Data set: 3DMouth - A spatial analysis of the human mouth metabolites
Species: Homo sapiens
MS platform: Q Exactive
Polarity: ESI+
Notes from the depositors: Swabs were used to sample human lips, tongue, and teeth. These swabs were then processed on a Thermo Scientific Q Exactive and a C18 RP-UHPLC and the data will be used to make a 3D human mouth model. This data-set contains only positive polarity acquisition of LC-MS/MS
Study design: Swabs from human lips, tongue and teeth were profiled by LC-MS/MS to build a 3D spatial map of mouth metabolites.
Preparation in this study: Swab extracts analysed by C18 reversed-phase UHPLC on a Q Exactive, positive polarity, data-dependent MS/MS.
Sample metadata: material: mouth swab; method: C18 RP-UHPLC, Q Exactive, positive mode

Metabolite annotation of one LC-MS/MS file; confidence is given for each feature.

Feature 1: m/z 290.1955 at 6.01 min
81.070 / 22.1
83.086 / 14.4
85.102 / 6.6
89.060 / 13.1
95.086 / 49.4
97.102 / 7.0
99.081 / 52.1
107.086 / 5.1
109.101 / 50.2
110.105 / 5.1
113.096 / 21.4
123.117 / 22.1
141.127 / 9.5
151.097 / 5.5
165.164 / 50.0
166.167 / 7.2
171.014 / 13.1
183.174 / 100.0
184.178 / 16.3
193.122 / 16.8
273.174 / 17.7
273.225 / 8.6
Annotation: Ion C14H28NO5+, likely [M+NH4]+ of C14H24O5; structure open. Confidence 0.97.
Peak assignments: 81.070 C6H9+; 83.086 C6H11+; 85.102 C6H13+; 89.060 C4H9O2+; 95.086 C7H11+; 97.102 C7H13+; 99.081 C6H11O+; 107.086 C8H11+; 109.101 C8H13+; 113.096 C7H13O+; 123.117 C9H15+; 141.127 C9H17O+; 151.097 C6H15O4+; 165.164 C12H21+; 183.174 C12H23O+; 193.122 C12H17O2+

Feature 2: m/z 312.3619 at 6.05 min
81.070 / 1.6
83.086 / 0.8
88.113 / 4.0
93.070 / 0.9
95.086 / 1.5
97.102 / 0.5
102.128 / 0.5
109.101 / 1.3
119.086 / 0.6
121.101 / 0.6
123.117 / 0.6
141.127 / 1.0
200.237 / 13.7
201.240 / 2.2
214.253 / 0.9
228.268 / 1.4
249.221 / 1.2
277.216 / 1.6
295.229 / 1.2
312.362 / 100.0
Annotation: The ion is C21H46N+. Class: Organonitrogen compounds. Confidence 0.93.
Peak assignments: 83.086 C6H11+; 88.113 C5H14N+; 200.237 C13H30N+; 214.253 C14H32N+; 228.268 C15H34N+; 312.362 C21H46N+ precursor

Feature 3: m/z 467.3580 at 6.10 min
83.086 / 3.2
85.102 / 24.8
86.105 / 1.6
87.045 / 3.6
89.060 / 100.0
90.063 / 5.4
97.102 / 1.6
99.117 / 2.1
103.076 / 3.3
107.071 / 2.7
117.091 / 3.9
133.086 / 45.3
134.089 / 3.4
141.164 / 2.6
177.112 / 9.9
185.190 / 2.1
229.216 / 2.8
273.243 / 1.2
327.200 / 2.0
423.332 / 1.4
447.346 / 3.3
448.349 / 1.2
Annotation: Ion C24H51O8+, likely [M+H]+ of C24H50O8; structure open. Class: Organooxygen compounds. Confidence 0.99.
Peak assignments: 85.102 C6H13+; 89.060 C4H9O2+; 133.086 C6H13O3+; 177.112 C8H17O4+
Ranked candidates for C24H50O8 [M+H]+: CCCCCCCCCCOCCOCCOCCOCCOCCOCCOCCO (47%); none of these (53%)

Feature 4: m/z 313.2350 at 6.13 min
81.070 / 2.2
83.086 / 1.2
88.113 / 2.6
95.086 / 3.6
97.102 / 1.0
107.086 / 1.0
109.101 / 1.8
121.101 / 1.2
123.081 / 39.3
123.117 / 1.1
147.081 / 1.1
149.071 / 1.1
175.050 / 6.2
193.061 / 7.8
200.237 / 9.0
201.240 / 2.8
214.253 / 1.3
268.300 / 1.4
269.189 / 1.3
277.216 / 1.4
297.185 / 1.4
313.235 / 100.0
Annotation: Ion C16H34NaO4+, likely [M+Na]+ of C16H34O4; structure open. Class: Organooxygen compounds. Another ion of the same compound would help confirm this. Confidence 0.93.
Peak assignments: 81.070 C6H9+; 95.086 C7H11+; 109.101 C8H13+; 123.081 C8H11O+; 313.235 C16H34NaO4+ precursor

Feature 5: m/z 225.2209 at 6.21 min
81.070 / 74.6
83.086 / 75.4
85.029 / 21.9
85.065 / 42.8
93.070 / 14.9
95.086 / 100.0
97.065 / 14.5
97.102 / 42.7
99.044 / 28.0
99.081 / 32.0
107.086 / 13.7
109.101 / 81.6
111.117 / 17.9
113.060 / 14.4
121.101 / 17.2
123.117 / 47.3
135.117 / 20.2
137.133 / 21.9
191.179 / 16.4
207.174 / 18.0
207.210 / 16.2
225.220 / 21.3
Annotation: The ion is C15H29O+. Confidence 0.99.
Peak assignments: 81.070 C6H9+; 83.086 C6H11+; 85.065 C5H9O+; 93.070 C7H9+; 95.086 C7H11+; 97.065 C6H9O+; 97.102 C7H13+; 99.081 C6H11O+; 107.086 C8H11+; 109.101 C8H13+; 111.117 C8H15+; 121.101 C9H13+; 123.117 C9H15+; 137.133 C10H17+; 191.179 C14H23+; 207.210 C15H27+; 225.220 C15H29O+ precursor
